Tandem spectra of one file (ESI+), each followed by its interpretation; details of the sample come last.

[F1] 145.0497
53.039:0.05 "C4H5+ (loss of C2H4O4)"
57.034:0.06 "C3H5O+ (loss of C3H4O3)"
71.049:0.29 "C4H7O+ (loss of C2H2O3)"
81.034:0.12 "C5H5O+ (loss of CH2O2 + H2O)"
84.045:0.05
84.960:0.12
85.029:0.10 "C4H5O2+ (loss of C2H4O2)"
98.060:0.09
99.044:1.00 "C5H7O2+ (loss of CH2O2)"
100.048:0.07
100.112:0.39
101.116:0.04
127.039:0.25 "C6H7O3+ (loss of H2O)"
145.050:0.18 "C6H9O4+ (precursor)"
-> Composition C6H9O4+; not identified further. (p = 1.00). tR 0.1 min.

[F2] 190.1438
69.034:0.26 "C4H5O+ (loss of C5H15NO2)"
81.034:0.26 "C5H5O+ (loss of C4H15NO2)"
88.076:0.42
96.044:0.58
98.060:0.26
108.044:0.29
109.101:1.00 "C8H13+ (loss of CH7NO3)"
137.096:0.27 "C9H13O+ (loss of 2 H2O + NH3)"
155.107:0.51 "C9H15O2+ (loss of H2O + NH3)"
162.076:0.29
164.071:0.38
172.097:0.61
173.071:0.39
173.117:0.42 "C9H17O3+ (loss of NH3)"
-> Composition C9H20NO3+; not identified further. (p = 1.00). tR 0.1 min.

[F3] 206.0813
80.050:0.31 "C5H6N+ (loss of C6H6O3)"
81.034:1.00 "C5H5O+ (loss of C6H7NO2)"
108.045:0.11 "C6H6NO+ (loss of C5H6O2)"
109.029:0.12 "C6H5O2+ (loss of C5H7NO)"
110.060:0.18 "C6H8NO+ (loss of C5H4O2)"
111.044:0.16 "C6H7O2+ (loss of C5H5NO)"
146.060:0.12 "C9H8NO+ (loss of C2H4O2)"
160.076:0.20 "C10H10NO+ (loss of CH2O2)"
162.091:0.14 "C10H12NO+ (loss of CO2)"
187.087:0.23
188.071:0.15 "C11H10NO2+ (loss of H2O)"
189.102:0.14
190.086:0.17
206.081:0.56 "C11H12NO3+ (precursor)"
-> Composition C11H12NO3+; not identified further. (p = 1.00). tR 0.1 min.

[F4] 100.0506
55.055:0.15
56.014:0.04
56.965:0.04
57.045:0.17 "C2H5N2+ (loss of HNCO)"
59.941:0.06
73.040:1.00 "C2H5N2O+ (loss of HCN)"
82.065:0.06
83.024:0.10 "C3H3N2O+ (loss of NH3)"
83.049:0.12
88.004:0.17
89.002:0.08
97.010:0.06
98.007:0.04
100.051:0.52 "C3H6N3O+ (precursor)"
-> Likely formula C3H5N3O ([M+H]+, ion C3H6N3O+). (p = 0.97). tR 0.2 min.
Candidates for C3H5N3O [M+H]+, with the chance of each: cyanomethylurea, N#CCNC(N)=O, p=0.12; 5-amino-1H-imidazol-4-ol, Nc1[nH]cnc1O, p=0.07; N=C1OC(=N)C1N (in silico), p=0.06; 4-amino-1,3-dihydroimidazol-2-one, Nc1c[nH]c(=O)[nH]1, p=0.05; 2,5-dihydro-1H-1,3,5-triazin-6-one, O=C1NC=NCN1, p=0.05; not listed, p=0.65

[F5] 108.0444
53.039:0.20 "C4H5+ (loss of C2HNO)"
55.018:0.04 "C3H3O+ (loss of C3H3N)"
67.055:0.05
68.013:0.06 "C3H2NO+ (loss of C3H4)"
80.050:0.69 "C5H6N+ (loss of CO)"
81.034:0.32 "C5H5O+ (loss of HCN)"
81.070:0.02
82.065:0.11
86.993:0.03
87.004:0.03
96.044:0.08
100.024:0.02
105.003:0.03
108.044:1.00 "C6H6NO+ (precursor)"
-> Composition C6H6NO+; not identified further. (p = 0.99). tR 0.2 min.
Candidates, with the chance of each: 3-amino-4-hydroxycyclohexa-2,5-dien-1-one, NC1=CC(=O)C=CC1O as [M+H-H2O]+, p=0.18; Pyridine-3-carbaldehyde, O=Cc1cccnc1 as [M+H]+, p=0.05; not listed, p=0.77

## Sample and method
MS platform: Q Exactive
Sample: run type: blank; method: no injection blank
